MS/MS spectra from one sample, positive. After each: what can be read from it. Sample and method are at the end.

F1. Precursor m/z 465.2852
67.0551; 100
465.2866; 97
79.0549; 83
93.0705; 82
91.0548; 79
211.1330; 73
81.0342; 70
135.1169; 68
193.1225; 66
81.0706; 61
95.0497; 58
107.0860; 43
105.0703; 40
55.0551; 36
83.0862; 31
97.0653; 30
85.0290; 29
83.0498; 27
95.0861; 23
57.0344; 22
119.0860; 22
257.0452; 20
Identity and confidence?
Ion formula C26H41O7+; adduct and structure open. Estimated probability 0.96. Energy setting: 27.5.
Fragment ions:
55.0551: C4H7+
57.0344: C3H5O+
67.0551: C5H7+
79.0549: C6H7+
81.0342: C5H5O+
81.0706: C6H9+
83.0498: C5H7O+
83.0862: C6H11+
85.0290: C4H5O2+
91.0548: C7H7+
93.0705: C7H9+
95.0497: C6H7O+
95.0861: C7H11+
97.0653: C6H9O+
105.0703: C8H9+
107.0860: C8H11+
119.0860: C9H11+
135.1169: C10H15+
193.1225: C12H17O2+
211.1330: C12H19O3+
465.2866: C26H41O7+ precursor

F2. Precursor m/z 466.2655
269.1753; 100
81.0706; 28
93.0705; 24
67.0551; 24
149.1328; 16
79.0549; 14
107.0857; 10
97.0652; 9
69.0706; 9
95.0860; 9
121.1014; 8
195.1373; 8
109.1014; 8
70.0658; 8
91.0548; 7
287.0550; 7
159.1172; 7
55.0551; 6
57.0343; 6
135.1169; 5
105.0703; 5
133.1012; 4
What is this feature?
Ion C21H40NO10+, likely [M+NH4]+ of C21H36O10; structure open. Estimated probability 0.97. Energy setting: 27.5.
Fragment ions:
55.0551: C4H7+
57.0343: C3H5O+
67.0551: C5H7+
69.0706: C5H9+
79.0549: C6H7+
81.0706: C6H9+
91.0548: C7H7+
93.0705: C7H9+
95.0860: C7H11+
97.0652: C6H9O+
105.0703: C8H9+
107.0857: C8H11+
109.1014: C8H13+
121.1014: C9H13+
133.1012: C10H13+
135.1169: C10H15+
149.1328: C11H17+
159.1172: C12H15+
269.1753: C15H25O4+

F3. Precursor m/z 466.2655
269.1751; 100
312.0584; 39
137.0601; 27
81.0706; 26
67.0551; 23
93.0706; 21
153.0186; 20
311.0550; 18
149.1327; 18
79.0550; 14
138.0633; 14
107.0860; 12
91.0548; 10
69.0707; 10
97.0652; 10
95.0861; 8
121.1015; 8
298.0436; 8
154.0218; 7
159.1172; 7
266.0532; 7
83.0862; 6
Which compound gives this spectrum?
Ion C21H40NO10+, likely [M+NH4]+ of C21H36O10; structure open. Estimated probability 0.93. Energy setting: 27.5.
Fragment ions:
67.0551: C5H7+
69.0707: C5H9+
79.0550: C6H7+
81.0706: C6H9+
83.0862: C6H11+
91.0548: C7H7+
93.0706: C7H9+
95.0861: C7H11+
97.0652: C6H9O+
107.0860: C8H11+
121.1015: C9H13+
137.0601: C8H9O2+
149.1327: C11H17+
153.0186: C7H5O4+
159.1172: C12H15+
269.1751: C15H25O4+

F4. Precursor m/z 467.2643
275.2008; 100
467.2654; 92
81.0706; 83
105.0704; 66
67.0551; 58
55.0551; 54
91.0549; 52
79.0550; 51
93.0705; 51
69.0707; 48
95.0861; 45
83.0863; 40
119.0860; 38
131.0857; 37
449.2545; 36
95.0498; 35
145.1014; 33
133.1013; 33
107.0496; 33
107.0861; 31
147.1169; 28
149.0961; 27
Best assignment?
Ion formula C25H39O8+; adduct and structure open. Estimated probability 0.95. Energy setting: 27.5.
Fragment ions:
55.0551: C4H7+
67.0551: C5H7+
69.0707: C5H9+
79.0550: C6H7+
81.0706: C6H9+
83.0863: C6H11+
91.0549: C7H7+
93.0705: C7H9+
95.0498: C6H7O+
95.0861: C7H11+
105.0704: C8H9+
107.0496: C7H7O+
107.0861: C8H11+
119.0860: C9H11+
131.0857: C10H11+
133.1013: C10H13+
145.1014: C11H13+
147.1169: C11H15+
149.0961: C10H13O+
275.2008: C18H27O2+
449.2545: C25H37O7+ (loss of H2O)
467.2654: C25H39O8+ precursor

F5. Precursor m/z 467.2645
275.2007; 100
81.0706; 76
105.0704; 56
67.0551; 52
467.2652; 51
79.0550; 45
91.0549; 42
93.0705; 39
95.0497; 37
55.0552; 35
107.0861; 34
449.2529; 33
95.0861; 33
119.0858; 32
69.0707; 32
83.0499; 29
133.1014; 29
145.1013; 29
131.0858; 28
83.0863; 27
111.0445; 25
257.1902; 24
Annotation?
Ion formula C25H39O8+; adduct and structure open. Estimated probability 0.95. Energy setting: 27.5.
Fragment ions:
55.0552: C4H7+
67.0551: C5H7+
69.0707: C5H9+
79.0550: C6H7+
81.0706: C6H9+
83.0499: C5H7O+
83.0863: C6H11+
91.0549: C7H7+
93.0705: C7H9+
95.0497: C6H7O+
95.0861: C7H11+
105.0704: C8H9+
107.0861: C8H11+
111.0445: C6H7O2+
119.0858: C9H11+
131.0858: C10H11+
133.1014: C10H13+
145.1013: C11H13+
257.1902: C18H25O+
275.2007: C18H27O2+
467.2652: C25H39O8+ precursor

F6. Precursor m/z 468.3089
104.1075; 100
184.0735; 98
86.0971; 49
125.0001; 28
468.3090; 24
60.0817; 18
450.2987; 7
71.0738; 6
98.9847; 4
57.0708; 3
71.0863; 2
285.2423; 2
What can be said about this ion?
Level 3: LPC 14:0 | C22H46NO7P | [M+H]+. Energy setting: 27.5.
Fragment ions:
60.0817: C3H10N+
86.0971: C5H12N+
98.9847: H4O4P+
104.1075: C5H14NO+
125.0001: C2H6O4P+
184.0735: C5H15NO4P+
450.2987: C22H45NO6P+ (loss of H2O)
468.3090: C22H47NO7P+ precursor

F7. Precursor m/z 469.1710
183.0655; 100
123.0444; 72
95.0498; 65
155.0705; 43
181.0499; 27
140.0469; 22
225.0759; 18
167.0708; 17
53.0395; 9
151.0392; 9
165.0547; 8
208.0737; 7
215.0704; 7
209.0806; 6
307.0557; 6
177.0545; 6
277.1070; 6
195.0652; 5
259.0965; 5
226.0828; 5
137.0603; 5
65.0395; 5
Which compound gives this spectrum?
Ion C22H29O11+, likely [M+H]+ of C22H28O11; structure open. Estimated probability 0.95. Energy setting: 27.5.
Fragment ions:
53.0395: C4H5+
65.0395: C5H5+
95.0498: C6H7O+
123.0444: C7H7O2+
137.0603: C8H9O2+
140.0469: C7H8O3+•
151.0392: C8H7O3+
155.0705: C8H11O3+
165.0547: C9H9O3+
167.0708: C9H11O3+
177.0545: C10H9O3+
181.0499: C9H9O4+
183.0655: C9H11O4+
195.0652: C10H11O4+
209.0806: C11H13O4+
215.0704: C13H11O3+
225.0759: C11H13O5+
259.0965: C15H15O4+
277.1070: C15H17O5+

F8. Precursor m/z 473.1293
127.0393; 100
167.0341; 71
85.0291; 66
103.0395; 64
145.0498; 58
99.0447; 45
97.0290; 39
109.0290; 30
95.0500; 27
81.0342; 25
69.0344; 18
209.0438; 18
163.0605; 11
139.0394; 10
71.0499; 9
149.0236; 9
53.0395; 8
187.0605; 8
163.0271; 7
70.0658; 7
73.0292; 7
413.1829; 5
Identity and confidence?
Ion formula C20H25O13+; adduct and structure open. Estimated probability 0.90. Energy setting: 27.5.
Fragment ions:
53.0395: C4H5+
69.0344: C4H5O+
71.0499: C4H7O+
73.0292: C3H5O2+
81.0342: C5H5O+
85.0291: C4H5O2+
95.0500: C6H7O+
97.0290: C5H5O2+
99.0447: C5H7O2+
103.0395: C4H7O3+
109.0290: C6H5O2+
127.0393: C6H7O3+
139.0394: C7H7O3+
145.0498: C6H9O4+
149.0236: C8H5O3+
163.0605: C6H11O5+
167.0341: C8H7O4+
187.0605: C8H11O5+

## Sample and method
Species named by the depositors: Juncus setchuensis
MS platform: Q Exactive
Study: Reference metabolome of Juncus setchuensis, several tissues, redundant spectra removed
